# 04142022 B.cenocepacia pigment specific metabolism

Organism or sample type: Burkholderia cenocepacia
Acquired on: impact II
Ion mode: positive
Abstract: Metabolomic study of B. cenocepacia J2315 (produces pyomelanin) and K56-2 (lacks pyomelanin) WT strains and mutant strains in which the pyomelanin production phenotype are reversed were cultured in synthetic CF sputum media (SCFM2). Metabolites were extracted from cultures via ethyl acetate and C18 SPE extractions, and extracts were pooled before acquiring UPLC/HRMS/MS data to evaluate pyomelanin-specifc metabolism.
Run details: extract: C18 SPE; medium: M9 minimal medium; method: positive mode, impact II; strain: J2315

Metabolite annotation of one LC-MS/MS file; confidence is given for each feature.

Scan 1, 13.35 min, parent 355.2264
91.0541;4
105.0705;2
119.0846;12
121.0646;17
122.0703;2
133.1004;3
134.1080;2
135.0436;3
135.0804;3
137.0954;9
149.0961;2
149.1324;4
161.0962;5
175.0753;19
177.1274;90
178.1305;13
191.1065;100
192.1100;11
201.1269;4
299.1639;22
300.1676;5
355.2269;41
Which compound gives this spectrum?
Likely formula C23H30O3 ([M+H]+, ion C23H31O3+). Likely class: Benzene and substituted derivatives. (p = 0.97).
Annotated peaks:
  119.0846 = C9H11+
  121.0646 = C8H9O+
  137.0954 = C9H13O+
  161.0962 = C11H13O+
  175.0753 = C11H11O2+
  177.1274 = C12H17O+
  191.1065 = C12H15O2+
  299.1639 = C19H23O3+
  355.2269 = precursor
Candidates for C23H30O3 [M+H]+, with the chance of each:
  Cc1cc(C(C)(C)C)cc(Cc2cc(C(C)(C)C)cc(C=O)c2O)c1O 0.14
  none of these 0.86

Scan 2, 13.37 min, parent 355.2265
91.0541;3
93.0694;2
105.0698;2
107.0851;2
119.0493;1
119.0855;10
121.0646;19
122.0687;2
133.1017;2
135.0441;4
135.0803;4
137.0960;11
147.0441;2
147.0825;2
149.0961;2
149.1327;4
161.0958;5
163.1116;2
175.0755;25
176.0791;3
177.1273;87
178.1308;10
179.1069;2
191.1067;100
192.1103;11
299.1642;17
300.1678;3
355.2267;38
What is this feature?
Likely formula C23H30O3 ([M+H]+, ion C23H31O3+). Likely class: Benzene and substituted derivatives. (p = 0.97).
Annotated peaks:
  119.0855 = C9H11+
  121.0646 = C8H9O+
  137.0960 = C9H13O+
  149.1327 = C11H17+
  161.0958 = C11H13O+
  175.0755 = C11H11O2+
  177.1273 = C12H17O+
  191.1067 = C12H15O2+
  299.1642 = C19H23O3+
  355.2267 = precursor
Candidates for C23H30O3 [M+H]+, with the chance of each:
  Cc1cc(C(C)(C)C)cc(Cc2cc(C(C)(C)C)cc(C=O)c2O)c1O 0.14
  none of these 0.86

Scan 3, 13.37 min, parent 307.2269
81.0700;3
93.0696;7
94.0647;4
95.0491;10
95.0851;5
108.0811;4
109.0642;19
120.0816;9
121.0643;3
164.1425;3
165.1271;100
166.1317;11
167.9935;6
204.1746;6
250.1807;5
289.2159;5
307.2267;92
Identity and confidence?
Composition C19H31O3+; not identified further. (p = 0.99).
Annotated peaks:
  93.0696 = C7H9+
  95.0491 = C6H7O+
  95.0851 = C7H11+
  109.0642 = C7H9O+
  165.1271 = C11H17O+
  289.2159 = C19H29O2+
  307.2267 = precursor
Candidates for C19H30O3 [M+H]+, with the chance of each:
  9-(3-methyl-5-pentylfuran-2-yl)non-8-enoic acid, CCCCCc1cc(C)c(C=CCCCCCCC(=O)O)o1 0.26
  none of these 0.74

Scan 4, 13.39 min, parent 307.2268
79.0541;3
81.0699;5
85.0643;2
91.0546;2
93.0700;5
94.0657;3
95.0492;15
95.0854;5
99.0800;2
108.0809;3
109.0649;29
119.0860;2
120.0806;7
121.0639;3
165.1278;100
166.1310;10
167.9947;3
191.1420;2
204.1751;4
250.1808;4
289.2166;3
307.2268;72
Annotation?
Composition C19H31O3+; not identified further. (p = 0.99).
Annotated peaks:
  81.0699 = C6H9+
  93.0700 = C7H9+
  95.0492 = C6H7O+
  95.0854 = C7H11+
  109.0649 = C7H9O+
  165.1278 = C11H17O+
  307.2268 = precursor
Candidates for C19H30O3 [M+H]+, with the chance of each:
  9-(3-methyl-5-pentylfuran-2-yl)non-8-enoic acid, CCCCCc1cc(C)c(C=CCCCCCCC(=O)O)o1 0.26
  none of these 0.74

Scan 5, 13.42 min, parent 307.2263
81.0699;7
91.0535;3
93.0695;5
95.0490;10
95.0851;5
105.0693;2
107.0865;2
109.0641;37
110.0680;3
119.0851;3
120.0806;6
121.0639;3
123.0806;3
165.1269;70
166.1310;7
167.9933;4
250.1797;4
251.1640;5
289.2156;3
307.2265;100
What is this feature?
Composition C19H31O3+; not identified further. (p = 0.99).
Annotated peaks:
  81.0699 = C6H9+
  93.0695 = C7H9+
  95.0490 = C6H7O+
  95.0851 = C7H11+
  109.0641 = C7H9O+
  119.0851 = C9H11+
  121.0639 = C8H9O+
  123.0806 = C8H11O+
  165.1269 = C11H17O+
  251.1640 = C15H23O3+
  307.2265 = precursor

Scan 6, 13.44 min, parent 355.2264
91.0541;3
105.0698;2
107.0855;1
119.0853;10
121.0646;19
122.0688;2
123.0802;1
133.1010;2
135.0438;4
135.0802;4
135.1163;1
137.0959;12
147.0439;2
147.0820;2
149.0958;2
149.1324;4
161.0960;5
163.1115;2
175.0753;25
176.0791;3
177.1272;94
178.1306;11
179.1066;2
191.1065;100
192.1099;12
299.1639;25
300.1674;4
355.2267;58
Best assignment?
Likely formula C23H30O3 ([M+H]+, ion C23H31O3+). Likely class: Benzene and substituted derivatives. (p = 0.97).
Annotated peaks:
  119.0853 = C9H11+
  121.0646 = C8H9O+
  135.0438 = C8H7O2+
  137.0959 = C9H13O+
  149.1324 = C11H17+
  161.0960 = C11H13O+
  175.0753 = C11H11O2+
  177.1272 = C12H17O+
  191.1065 = C12H15O2+
  299.1639 = C19H23O3+
  355.2267 = precursor
Candidates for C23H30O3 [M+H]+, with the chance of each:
  Cc1cc(C(C)(C)C)cc(Cc2cc(C(C)(C)C)cc(C=O)c2O)c1O 0.14
  none of these 0.86

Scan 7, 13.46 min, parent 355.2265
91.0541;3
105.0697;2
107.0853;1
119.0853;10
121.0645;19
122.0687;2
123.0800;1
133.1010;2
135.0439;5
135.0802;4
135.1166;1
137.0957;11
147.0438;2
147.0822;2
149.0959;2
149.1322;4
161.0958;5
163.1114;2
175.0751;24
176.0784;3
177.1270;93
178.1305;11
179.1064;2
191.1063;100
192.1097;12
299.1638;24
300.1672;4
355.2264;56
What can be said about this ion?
Likely formula C23H30O3 ([M+H]+, ion C23H31O3+). Likely class: Benzene and substituted derivatives. (p = 0.97).
Annotated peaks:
  119.0853 = C9H11+
  121.0645 = C8H9O+
  135.0439 = C8H7O2+
  137.0957 = C9H13O+
  149.1322 = C11H17+
  161.0958 = C11H13O+
  175.0751 = C11H11O2+
  177.1270 = C12H17O+
  191.1063 = C12H15O2+
  299.1638 = C19H23O3+
  355.2264 = precursor
Candidates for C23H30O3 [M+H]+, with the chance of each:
  Cc1cc(C(C)(C)C)cc(Cc2cc(C(C)(C)C)cc(C=O)c2O)c1O 0.14
  none of these 0.86

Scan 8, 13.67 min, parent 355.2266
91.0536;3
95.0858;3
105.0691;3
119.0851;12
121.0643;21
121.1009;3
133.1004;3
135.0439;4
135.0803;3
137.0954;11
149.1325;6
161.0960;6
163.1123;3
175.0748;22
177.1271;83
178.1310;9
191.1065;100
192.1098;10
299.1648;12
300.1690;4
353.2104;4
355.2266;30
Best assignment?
Likely formula C23H30O3 ([M+H]+, ion C23H31O3+). Likely class: Benzene and substituted derivatives. (p = 0.97).
Annotated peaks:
  119.0851 = C9H11+
  121.0643 = C8H9O+
  137.0954 = C9H13O+
  149.1325 = C11H17+
  161.0960 = C11H13O+
  175.0748 = C11H11O2+
  177.1271 = C12H17O+
  191.1065 = C12H15O2+
  355.2266 = precursor
Candidates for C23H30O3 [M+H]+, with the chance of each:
  Cc1cc(C(C)(C)C)cc(Cc2cc(C(C)(C)C)cc(C=O)c2O)c1O 0.14
  none of these 0.86

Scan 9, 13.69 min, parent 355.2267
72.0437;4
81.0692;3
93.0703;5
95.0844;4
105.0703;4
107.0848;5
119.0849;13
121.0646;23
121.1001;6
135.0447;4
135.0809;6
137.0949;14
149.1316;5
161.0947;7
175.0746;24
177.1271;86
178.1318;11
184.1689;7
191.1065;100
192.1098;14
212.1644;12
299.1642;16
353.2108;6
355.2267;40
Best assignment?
Likely formula C23H30O3 ([M+H]+, ion C23H31O3+). (p = 0.96).
Annotated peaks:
  93.0703 = C7H9+
  95.0844 = C7H11+
  107.0848 = C8H11+
  119.0849 = C9H11+
  121.0646 = C8H9O+
  121.1001 = C9H13+
  135.0447 = C8H7O2+
  135.0809 = C9H11O+
  137.0949 = C9H13O+
  149.1316 = C11H17+
  175.0746 = C11H11O2+
  177.1271 = C12H17O+
  191.1065 = C12H15O2+
  299.1642 = C19H23O3+
  355.2267 = precursor
Candidates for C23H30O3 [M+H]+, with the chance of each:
  Cc1cc(C(C)(C)C)cc(Cc2cc(C(C)(C)C)cc(C=O)c2O)c1O 0.14
  none of these 0.86

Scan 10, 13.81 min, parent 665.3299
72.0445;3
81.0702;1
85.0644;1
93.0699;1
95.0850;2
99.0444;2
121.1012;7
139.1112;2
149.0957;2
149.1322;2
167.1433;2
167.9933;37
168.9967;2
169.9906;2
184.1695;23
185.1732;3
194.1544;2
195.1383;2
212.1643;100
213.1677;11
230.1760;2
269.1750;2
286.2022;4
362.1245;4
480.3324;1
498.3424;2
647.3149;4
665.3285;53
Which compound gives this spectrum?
No confident match or formula.

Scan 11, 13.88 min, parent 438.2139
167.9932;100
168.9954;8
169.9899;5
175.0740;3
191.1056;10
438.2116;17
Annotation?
Unknown.

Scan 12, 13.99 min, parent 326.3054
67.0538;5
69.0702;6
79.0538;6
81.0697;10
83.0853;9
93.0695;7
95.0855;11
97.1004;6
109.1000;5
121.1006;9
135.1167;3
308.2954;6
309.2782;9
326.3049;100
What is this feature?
Composition C20H40NO2+; not identified further. (p = 1.00).
Annotated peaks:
  67.0538 = C5H7+
  69.0702 = C5H9+
  79.0538 = C6H7+
  81.0697 = C6H9+
  83.0853 = C6H11+
  93.0695 = C7H9+
  95.0855 = C7H11+
  97.1004 = C7H13+
  109.1000 = C8H13+
  121.1006 = C9H13+
  135.1167 = C10H15+
  309.2782 = C20H37O2+
  326.3049 = precursor

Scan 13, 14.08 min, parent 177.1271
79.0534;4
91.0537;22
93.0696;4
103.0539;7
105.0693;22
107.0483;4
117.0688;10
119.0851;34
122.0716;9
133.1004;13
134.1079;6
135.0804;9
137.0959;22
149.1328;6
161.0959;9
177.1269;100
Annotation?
Composition C12H17O+; not identified further. (p = 1.00).
Annotated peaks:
  79.0534 = C6H7+
  91.0537 = C7H7+
  93.0696 = C7H9+
  103.0539 = C8H7+
  105.0693 = C8H9+
  107.0483 = C7H7O+
  117.0688 = C9H9+
  119.0851 = C9H11+
  122.0716 = C8H10O+•
  133.1004 = C10H13+
  134.1079 = C10H14+•
  135.0804 = C9H11O+
  137.0959 = C9H13O+
  149.1328 = C11H17+
  161.0959 = C11H13O+
  177.1269 = precursor

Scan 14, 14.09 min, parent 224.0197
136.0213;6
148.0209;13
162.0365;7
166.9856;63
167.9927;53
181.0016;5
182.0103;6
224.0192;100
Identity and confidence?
Composition C10H10NOS2+; not identified further. Likely class: Benzothiazoles. (p = 0.99).
Annotated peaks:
  136.0213 = C7H6NS+
  148.0209 = C8H6NS+
  162.0365 = C9H8NS+
  166.9856 = C7H5NS2+•
  167.9927 = C7H6NS2+
  224.0192 = precursor

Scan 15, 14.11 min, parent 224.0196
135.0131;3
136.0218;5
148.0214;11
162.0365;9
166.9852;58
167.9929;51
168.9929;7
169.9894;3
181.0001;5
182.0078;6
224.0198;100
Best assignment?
Composition C10H10NOS2+; not identified further. Likely class: Benzothiazoles. (p = 0.99).
Annotated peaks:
  136.0218 = C7H6NS+
  148.0214 = C8H6NS+
  162.0365 = C9H8NS+
  166.9852 = C7H5NS2+•
  167.9929 = C7H6NS2+
  182.0078 = C8H8NS2+
  224.0198 = precursor

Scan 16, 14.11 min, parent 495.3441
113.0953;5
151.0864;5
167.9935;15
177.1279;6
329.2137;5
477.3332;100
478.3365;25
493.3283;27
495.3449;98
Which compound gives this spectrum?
Likely formula C30H48O4 ([M+Na]+, ion C30H48NaO4+). (p = 0.96).
Annotated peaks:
  113.0953 = C7H13O+
  177.1279 = C12H17O+
  477.3332 = C30H46NaO3+
  495.3449 = precursor
Candidates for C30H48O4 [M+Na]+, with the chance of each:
  Pomolic acid, CC1CCC2(C(=O)O)CCC3(C)C(=CCC4C5(C)CCC(O)C(C)(C)C5CCC43C)C2C1(C)O 0.12
  CC(C)=CCCC(C(=O)O)C1C(O)CC2(C)C3=C(CCC12C)C1(C)CCC(O)C(C)(C)C1CC3 0.06
  C=C(CCC(C(=O)O)C1C(O)CC2C3=C(CCC21C)C1(C)CCC(O)C(C)(C)C1CC3)C(C)C 0.03
  none of these 0.79

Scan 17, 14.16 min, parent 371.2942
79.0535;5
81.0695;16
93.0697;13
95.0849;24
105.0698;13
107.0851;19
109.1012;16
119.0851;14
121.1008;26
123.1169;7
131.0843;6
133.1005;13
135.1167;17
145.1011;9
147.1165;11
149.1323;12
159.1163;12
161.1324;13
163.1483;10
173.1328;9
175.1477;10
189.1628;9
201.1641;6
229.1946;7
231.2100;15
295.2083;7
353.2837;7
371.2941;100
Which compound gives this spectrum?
Composition C25H39O2+; not identified further. Likely class: Prenol lipids. (p = 0.99).
Annotated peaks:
  79.0535 = C6H7+
  81.0695 = C6H9+
  93.0697 = C7H9+
  95.0849 = C7H11+
  105.0698 = C8H9+
  107.0851 = C8H11+
  109.1012 = C8H13+
  119.0851 = C9H11+
  121.1008 = C9H13+
  123.1169 = C9H15+
  131.0843 = C10H11+
  133.1005 = C10H13+
  135.1167 = C10H15+
  145.1011 = C11H13+
  147.1165 = C11H15+
  149.1323 = C11H17+
  159.1163 = C12H15+
  161.1324 = C12H17+
  163.1483 = C12H19+
  173.1328 = C13H17+
  175.1477 = C13H19+
  189.1628 = C14H21+
  201.1641 = C15H21+
  229.1946 = C17H25+
  231.2100 = C17H27+
  353.2837 = C25H37O+
  371.2941 = precursor

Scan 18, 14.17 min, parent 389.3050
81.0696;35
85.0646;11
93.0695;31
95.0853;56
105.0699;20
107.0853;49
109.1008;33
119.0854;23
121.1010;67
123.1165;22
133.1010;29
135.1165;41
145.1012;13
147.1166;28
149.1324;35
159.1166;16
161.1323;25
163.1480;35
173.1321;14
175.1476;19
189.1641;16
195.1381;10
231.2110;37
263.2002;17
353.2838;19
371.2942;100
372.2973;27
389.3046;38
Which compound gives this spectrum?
Composition C25H41O3+; not identified further. (p = 1.00).
Annotated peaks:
  81.0696 = C6H9+
  85.0646 = C5H9O+
  93.0695 = C7H9+
  95.0853 = C7H11+
  105.0699 = C8H9+
  107.0853 = C8H11+
  109.1008 = C8H13+
  119.0854 = C9H11+
  121.1010 = C9H13+
  123.1165 = C9H15+
  133.1010 = C10H13+
  135.1165 = C10H15+
  145.1012 = C11H13+
  147.1166 = C11H15+
  149.1324 = C11H17+
  159.1166 = C12H15+
  161.1323 = C12H17+
  163.1480 = C12H19+
  173.1321 = C13H17+
  175.1476 = C13H19+
  189.1641 = C14H21+
  195.1381 = C12H19O2+
  231.2110 = C17H27+
  263.2002 = C17H27O2+
  353.2838 = C25H37O+
  371.2942 = C25H39O2+
  389.3046 = precursor

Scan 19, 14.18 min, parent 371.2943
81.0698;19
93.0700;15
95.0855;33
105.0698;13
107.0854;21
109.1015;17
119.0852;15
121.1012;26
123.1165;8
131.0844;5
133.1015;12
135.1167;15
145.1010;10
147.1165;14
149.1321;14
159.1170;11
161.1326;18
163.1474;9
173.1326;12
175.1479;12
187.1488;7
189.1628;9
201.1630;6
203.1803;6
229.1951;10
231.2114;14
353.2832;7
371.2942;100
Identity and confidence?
Composition C25H39O2+; not identified further. Likely class: Prenol lipids. (p = 0.99).
Annotated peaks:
  81.0698 = C6H9+
  93.0700 = C7H9+
  95.0855 = C7H11+
  105.0698 = C8H9+
  107.0854 = C8H11+
  109.1015 = C8H13+
  119.0852 = C9H11+
  121.1012 = C9H13+
  123.1165 = C9H15+
  131.0844 = C10H11+
  133.1015 = C10H13+
  135.1167 = C10H15+
  145.1010 = C11H13+
  147.1165 = C11H15+
  149.1321 = C11H17+
  159.1170 = C12H15+
  161.1326 = C12H17+
  163.1474 = C12H19+
  173.1326 = C13H17+
  175.1479 = C13H19+
  189.1628 = C14H21+
  201.1630 = C15H21+
  229.1951 = C17H25+
  353.2832 = C25H37O+
  371.2942 = precursor

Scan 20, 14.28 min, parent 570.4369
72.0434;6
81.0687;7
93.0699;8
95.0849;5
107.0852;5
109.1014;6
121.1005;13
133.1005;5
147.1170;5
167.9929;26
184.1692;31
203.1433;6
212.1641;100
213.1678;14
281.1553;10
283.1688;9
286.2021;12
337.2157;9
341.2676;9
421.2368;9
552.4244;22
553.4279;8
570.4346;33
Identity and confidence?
Likely formula C32H59NO7 ([M+H]+, ion C32H60NO7+). (p = 0.94).
Annotated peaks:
  72.0434 = C3H6NO+
  81.0687 = C6H9+
  93.0699 = C7H9+
  95.0849 = C7H11+
  107.0852 = C8H11+
  109.1014 = C8H13+
  121.1005 = C9H13+
  133.1005 = C10H13+
  147.1170 = C11H15+
  184.1692 = C11H22NO+
  203.1433 = C14H19O+
  212.1641 = C12H22NO2+
  283.1688 = C19H23O2+
  341.2676 = C20H37O4+
  552.4244 = C32H58NO6+
  570.4346 = precursor

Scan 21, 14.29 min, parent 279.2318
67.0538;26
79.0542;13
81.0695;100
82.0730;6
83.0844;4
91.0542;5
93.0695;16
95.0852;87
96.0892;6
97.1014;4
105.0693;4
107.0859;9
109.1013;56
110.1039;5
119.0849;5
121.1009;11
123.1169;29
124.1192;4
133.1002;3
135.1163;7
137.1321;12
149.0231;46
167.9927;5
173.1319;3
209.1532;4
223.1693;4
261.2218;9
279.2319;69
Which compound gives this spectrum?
Composition C18H31O2+; not identified further. (p = 1.00).
Annotated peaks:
  67.0538 = C5H7+
  79.0542 = C6H7+
  81.0695 = C6H9+
  83.0844 = C6H11+
  91.0542 = C7H7+
  93.0695 = C7H9+
  95.0852 = C7H11+
  107.0859 = C8H11+
  109.1013 = C8H13+
  119.0849 = C9H11+
  121.1009 = C9H13+
  123.1169 = C9H15+
  135.1163 = C10H15+
  137.1321 = C10H17+
  209.1532 = C13H21O2+
  279.2319 = precursor

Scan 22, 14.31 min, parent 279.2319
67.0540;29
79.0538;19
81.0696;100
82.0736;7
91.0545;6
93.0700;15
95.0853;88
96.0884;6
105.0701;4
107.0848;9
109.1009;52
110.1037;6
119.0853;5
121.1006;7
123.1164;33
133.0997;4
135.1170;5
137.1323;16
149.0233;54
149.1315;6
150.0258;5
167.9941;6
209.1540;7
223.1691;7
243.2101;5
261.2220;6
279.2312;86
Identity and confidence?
Composition C18H31O2+; not identified further. (p = 1.00).
Annotated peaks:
  67.0540 = C5H7+
  79.0538 = C6H7+
  81.0696 = C6H9+
  91.0545 = C7H7+
  93.0700 = C7H9+
  95.0853 = C7H11+
  105.0701 = C8H9+
  107.0848 = C8H11+
  109.1009 = C8H13+
  119.0853 = C9H11+
  121.1006 = C9H13+
  123.1164 = C9H15+
  135.1170 = C10H15+
  137.1323 = C10H17+
  149.1315 = C11H17+
  209.1540 = C13H21O2+
  223.1691 = C14H23O2+
  243.2101 = C18H27+
  279.2312 = precursor
